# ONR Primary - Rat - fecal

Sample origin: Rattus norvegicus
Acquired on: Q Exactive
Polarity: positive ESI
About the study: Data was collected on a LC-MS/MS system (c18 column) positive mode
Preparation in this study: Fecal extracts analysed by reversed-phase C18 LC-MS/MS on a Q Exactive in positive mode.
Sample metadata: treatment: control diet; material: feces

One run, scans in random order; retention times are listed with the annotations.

{"Spectrum": "S1", "PrecMz": 479.2143, "PrecursorCharge": "1+", "Mz": [65.061, 70.066, 74.978, 84.081, 86.096, 116.071, 129.102, 136.076, 173.092, 178.006, 201.087, 279.134, 319.131], "rel_int": [4, 8, 4, 8, 6, 39, 6, 100, 42, 5, 33, 27, 6], "ion": ["", "C4H8N+", "", "C5H10N+", "C5H12N+", "C5H10NO2+", "C6H13N2O+", "C8H10NO+", "C7H13N2O3+", "", "C8H13N2O4+", "C14H19N2O4+", "C16H19N2O5+"]}
Interpretation: Likely formula C22H30N4O8 ([M+H]+, ion C22H31N4O8+). (p = 0.99). It comes off at 117 s.

{"Spectrum": "S2", "PrecMz": 268.2022, "PrecursorCharge": "1+", "Mz": [55.055, 70.066, 72.081, 74.060, 83.049, 84.081, 86.097, 89.104, 101.060, 130.086, 143.082, 166.030, 167.082, 168.102, 176.108, 180.102, 189.140, 204.102, 204.245, 207.114, 209.128, 227.080, 233.165, 250.109, 250.192, 251.140, 251.176, 268.202], "rel_int": [18, 6, 10, 5, 4, 23, 6, 4, 23, 5, 5, 4, 18, 16, 9, 10, 5, 8, 6, 4, 6, 5, 17, 6, 18, 8, 25, 100], "ion": ["C4H7+", "C4H8N+", "C4H10N+", "C3H8NO+", "C5H7O+", "C5H10N+", "C5H12N+", "", "C5H9O2+", "C6H12NO2+", "C6H11N2O2+", "", "C8H11N2O2+", "C9H14NO2+", "C11H14NO+ (loss of C3H12N2O)", "C10H14NO2+ (loss of C4H12N2)", "C12H17N2+ (loss of C2H9NO2)", "", "", "", "C11H17N2O2+ (loss of C3H9N)", "", "C14H21N2O+ (loss of H2O + NH3)", "", "C14H24N3O+ (loss of H2O)", "", "C14H23N2O2+ (loss of NH3)", "precursor"]}
Interpretation: Composition C14H26N3O2+; not identified further. (p = 0.98). It comes off at 62 s.

{"Spectrum": "S3", "PrecMz": 359.1600, "PrecursorCharge": "1+", "Mz": [70.066, 72.081, 84.081, 86.097, 129.102, 130.087, 147.114, 218.114, 219.014, 224.163, 264.086, 355.815, 359.162], "rel_int": [12, 38, 53, 61, 28, 8, 8, 8, 7, 8, 7, 8, 100], "ion": ["C4H8N+", "C4H10N+", "C5H10N+", "C5H12N+", "C6H13N2O+", "C6H12NO2+", "C6H15N2O2+", "", "", "", "C13H14NO5+ (loss of C6H9N)", "", "precursor"]}
Interpretation: Formula only (level 4): C19H22N2O5, [M+H]+. It comes off at 45 s.

{"Spectrum": "S4", "PrecMz": 257.0951, "PrecursorCharge": "1+", "Mz": [61.011, 70.065, 84.081, 86.097, 100.076, 101.060, 133.032, 140.034, 140.069, 145.076, 153.925, 156.066, 167.890, 191.081, 193.080, 214.106, 239.085, 240.124, 257.096], "rel_int": [8, 6, 21, 10, 5, 6, 36, 6, 18, 8, 5, 8, 5, 6, 8, 5, 100, 5, 34], "ion": ["C2H5S+", "C4H8N+", "C5H10N+", "C5H12N+", "C5H10NO+", "C5H9O2+", "C5H9O2S+", "C6H6NO3+", "", "C9H9N2+", "", "C7H10NO3+", "", "C10H11N2O2+ (loss of CH6OS)", "C10H13N2S+ (loss of CH2O2 + H2O)", "", "C11H15N2O2S+ (loss of H2O)", "", "precursor"]}
Interpretation: C11H17N2O3S+ fits the precursor and fragments; [M+H]+ of C11H16N2O3S. Structure not assigned. It comes off at 57 s.

{"Spectrum": "S5", "PrecMz": 231.1130, "PrecursorCharge": "1+", "Mz": [74.024, 84.960, 130.065, 144.081, 146.060, 158.097, 159.100, 168.081, 185.108, 188.071, 192.910, 214.087, 231.113], "rel_int": [4, 4, 29, 14, 23, 100, 6, 17, 4, 48, 6, 29, 18], "ion": ["C2H4NO2+", "", "C9H8N+ indolylmethyl (quinolinium)", "C10H10N+ (loss of C3H5NO2)", "C9H8NO+ (loss of C4H7NO)", "C11H12N+ (loss of C2H3NO2)", "", "C12H10N+ (loss of CH5NO2)", "C12H13N2+ (loss of CH2O2)", "C11H10NO2+ (loss of C2H5N)", "", "C13H12NO2+ (loss of NH3)", "precursor"]}
Interpretation: C13H14N2O2, seen as [M+H]+. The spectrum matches Tetrahydroharman-3-carboxylic acid, CC1NC(C(=O)O)Cc2c1[nH]c1ccccc21 (MSI level 2). Belongs to Harmala alkaloids. It comes off at 115 s.

{"Spectrum": "S6", "PrecMz": 216.1234, "PrecursorCharge": "1+", "Mz": [70.066, 72.081, 81.034, 84.081, 96.045, 100.076, 112.076, 114.037, 116.071, 121.065, 138.092, 152.107, 180.102, 198.113, 199.117, 216.124], "rel_int": [9, 4, 4, 5, 5, 4, 6, 8, 5, 20, 48, 16, 6, 100, 5, 11], "ion": ["C4H8N+", "", "", "C5H10N+", "", "C5H10NO+", "C6H10NO+", "", "", "C8H9O+ (loss of C2H9NO3)", "C8H12NO+ (loss of C2H6O3)", "C9H14NO+ (loss of CH2O2 + H2O)", "C10H14NO2+ (loss of 2 H2O)", "C10H16NO3+ (loss of H2O)", "", "precursor"]}
Interpretation: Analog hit: swainsonine | OC1CN2CCCC(O)C2C1O | [M+H]+ | delta +42.0106 | +C2H2O. Ion C10H18NO4+, neutral C10H17NO4. Treat the relationship as a lead only. It comes off at 39 s.

{"Spectrum": "S7", "PrecMz": 336.1558, "PrecursorCharge": "1+", "Mz": [70.066, 84.081, 101.060, 230.128, 246.124, 258.124, 272.139, 276.134, 277.136, 282.124, 288.135, 300.134, 306.146, 318.145, 336.155], "rel_int": [10, 4, 4, 9, 30, 44, 12, 100, 4, 5, 5, 30, 6, 45, 23], "ion": ["C4H8N+", "", "", "C13H16N3O+", "C13H16N3O2+ (loss of C3H6O3)", "C14H16N3O2+ (loss of C2H6O3)", "C15H18N3O2+ (loss of CH2O2 + H2O)", "C14H18N3O3+ (loss of C2H4O2)", "", "C16H16N3O2+ (loss of 3 H2O)", "C15H18N3O3+ (loss of CH4O2)", "C16H18N3O3+ (loss of 2 H2O)", "C15H20N3O4+ (loss of CH2O)", "C16H20N3O4+ (loss of H2O)", "precursor"]}
Interpretation: Likely formula C16H21N3O5 ([M+H]+, ion C16H22N3O5+). (p = 0.94). It comes off at 68 s.

{"Spectrum": "S8", "PrecMz": 356.2183, "PrecursorCharge": "1+", "Mz": [56.050, 70.066, 84.081, 86.097, 95.060, 110.071, 128.072, 129.103, 130.087, 133.032, 133.043, 156.077, 225.124, 228.878, 310.213, 356.219], "rel_int": [4, 6, 14, 11, 5, 61, 3, 4, 3, 11, 3, 24, 4, 3, 21, 100], "ion": ["C3H6N+", "C4H8N+", "C5H10N+", "C5H12N+", "C5H7N2+", "C5H8N3+", "C6H10NO2+", "C6H13N2O+", "C6H12NO2+", "", "", "C6H10N3O2+", "C11H17N2O3+", "", "C16H28N3O3+ (loss of CH2O2)", "precursor"]}
Interpretation: Likely formula C17H29N3O5 ([M+H]+, ion C17H30N3O5+). Class: Carboxylic acids and derivatives. (p = 0.83). It comes off at 118 s.

{"Spectrum": "S9", "PrecMz": 159.0917, "PrecursorCharge": "1+", "Mz": [55.935, 56.943, 57.034, 72.937, 90.948, 113.964, 115.054, 117.057, 117.959, 118.065, 125.961, 128.951, 130.065, 131.974, 132.081, 133.084, 135.945, 141.959, 142.065, 146.961, 159.092], "rel_int": [5, 2, 3, 12, 9, 17, 2, 3, 2, 3, 2, 4, 14, 7, 64, 3, 3, 2, 8, 3, 100], "ion": ["", "", "", "", "", "", "", "", "", "C8H8N+ (loss of C2H3N)", "", "", "C9H8N+ (loss of CH3N)", "", "C9H10N+ (loss of HCN)", "", "", "", "C10H8N+ (loss of NH3)", "", "precursor"]}
Interpretation: Composition C10H11N2+; not identified further. (p = 0.96). It comes off at 53 s.

{"Spectrum": "S10", "PrecMz": 256.1906, "PrecursorCharge": "1+", "Mz": [55.972, 70.066, 72.081, 84.081, 84.960, 86.097, 96.081, 100.076, 112.076, 120.120, 126.091, 169.134, 172.986, 211.144, 215.139, 220.170, 222.944, 232.929, 238.107, 238.180, 239.140, 256.191], "rel_int": [1, 11, 1, 6, 1, 1, 1, 2, 4, 1, 2, 1, 1, 1, 2, 6, 1, 2, 4, 15, 3, 100], "ion": ["", "C4H8N+", "C4H10N+", "C5H10N+", "", "C5H12N+", "C6H10N+", "C5H10NO+", "C6H10NO+", "", "C7H12NO+", "", "", "", "", "C14H22NO+ (loss of 2 H2O)", "", "", "", "C14H24NO2+ (loss of H2O)", "", "precursor"]}
Interpretation: Composition C14H26NO3+; not identified further. (p = 0.96). It comes off at 127 s.

{"Spectrum": "S11", "PrecMz": 253.1178, "PrecursorCharge": "1+", "Mz": [55.055, 74.948, 83.050, 84.081, 96.026, 101.060, 152.071, 164.109, 189.103, 192.103, 208.097, 211.094, 217.098, 218.082, 235.109, 236.092], "rel_int": [15, 6, 8, 12, 7, 29, 38, 10, 16, 54, 100, 7, 32, 10, 34, 65], "ion": ["C4H7+", "", "C5H7O+", "C5H10N+", "", "C5H9O2+", "C8H10NO2+", "", "C11H13N2O+ (loss of CH2O2 + H2O)", "C11H14NO2+ (loss of CH3NO2)", "C11H14NO3+ (loss of CH3NO)", "", "C12H13N2O2+ (loss of 2 H2O)", "C12H12NO3+ (loss of H2O + NH3)", "C12H15N2O3+ (loss of H2O)", "C12H14NO4+ (loss of NH3)"]}
Interpretation: Composition C12H17N2O4+; not identified further. (p = 0.93). It comes off at 106 s.

{"Spectrum": "S12", "PrecMz": 283.1648, "PrecursorCharge": "1+", "Mz": [55.055, 59.061, 70.066, 81.045, 83.050, 83.061, 84.081, 101.060, 122.071, 133.076, 148.087, 160.087, 164.071, 165.102, 181.080, 182.081, 183.113, 191.129, 239.133, 261.056, 283.165], "rel_int": [6, 6, 4, 2, 2, 15, 1, 7, 13, 2, 3, 3, 1, 2, 5, 2, 20, 5, 3, 1, 100], "ion": ["C4H7+", "C2H7N2+", "C4H8N+", "C4H5N2+", "C5H7O+", "C4H7N2+", "C5H10N+", "C5H9O2+", "", "C8H9N2+", "", "", "C9H10NO2+", "C9H13N2O+", "", "", "C9H15N2O2+", "", "", "", "precursor"]}
Interpretation: Composition C14H23N2O4+; not identified further. Another ion of the same compound would help confirm this. (p = 0.91). It comes off at 60 s.

{"Spectrum": "S13", "PrecMz": 216.1234, "PrecursorCharge": "1+", "Mz": [70.066, 72.081, 74.060, 84.081, 86.097, 111.045, 116.071, 138.091, 156.102, 157.105, 170.028, 174.113, 180.103, 198.113, 216.123], "rel_int": [20, 3, 5, 4, 12, 3, 3, 4, 100, 4, 4, 44, 3, 3, 12], "ion": ["C4H8N+", "", "C3H8NO+", "", "C5H12N+", "", "", "C8H12NO+ (loss of C2H6O3)", "C8H14NO2+ (loss of C2H4O2)", "", "", "C8H16NO3+ (loss of C2H2O)", "", "", "precursor"]}
Interpretation: Likely formula C10H17NO4 ([M+H]+, ion C10H18NO4+). (p = 0.81). It comes off at 69 s.

{"Spectrum": "S14", "PrecMz": 313.1391, "PrecursorCharge": "1+", "Mz": [55.055, 70.066, 84.081, 101.060, 116.071, 134.097, 162.092, 180.102, 192.102, 208.097, 210.113, 217.098, 218.082, 232.097, 234.113, 235.108, 236.092, 237.095, 250.108, 253.119, 260.092, 277.119, 278.102, 296.112], "rel_int": [5, 8, 5, 4, 6, 5, 5, 6, 21, 41, 5, 6, 28, 4, 7, 19, 100, 8, 22, 12, 65, 4, 75, 6], "ion": ["C4H7+", "C4H8N+", "C5H10N+", "C5H9O2+", "C5H10NO2+", "C9H12N+", "C10H12NO+", "C10H14NO2+", "C11H14NO2+", "C11H14NO3+", "C11H16NO3+", "C12H13N2O2+ (loss of C2H8O4)", "C12H12NO3+ (loss of C2H9NO3)", "", "C13H16NO3+ (loss of CH5NO3)", "C12H15N2O3+ (loss of C2H6O3)", "C12H14NO4+ (loss of C2H7NO2)", "", "C13H16NO4+ (loss of CH5NO2)", "C12H17N2O4+ (loss of C2H4O2)", "C14H14NO4+ (loss of 2 H2O + NH3)", "C14H17N2O4+ (loss of 2 H2O)", "C14H16NO5+ (loss of H2O + NH3)", "C14H18NO6+ (loss of NH3)"]}
Interpretation: Likely formula C14H20N2O6 ([M+H]+, ion C14H21N2O6+). (p = 0.84). It comes off at 93 s.

{"Spectrum": "S15", "PrecMz": 299.1394, "PrecursorCharge": "1+", "Mz": [55.055, 68.023, 69.933, 70.065, 78.064, 84.081, 86.097, 89.043, 98.060, 101.060, 110.071, 140.070, 159.068, 172.075, 198.133, 200.071, 202.086, 299.138], "rel_int": [7, 5, 6, 26, 7, 38, 32, 7, 9, 7, 13, 10, 13, 7, 8, 93, 55, 100], "ion": ["C4H7+", "", "", "C4H8N+", "", "C5H10N+", "C5H12N+", "", "C5H8NO+", "C5H9O2+", "", "C7H10NO2+", "C10H9NO+•", "C11H10NO+", "", "C12H10NO2+ (loss of C5H9NO)", "C12H12NO2+ (loss of C5H7NO)", "precursor"]}
Interpretation: Ion C17H19N2O3+; neutral C17H18N2O3, RDBE 10; structure open. It comes off at 126 s.
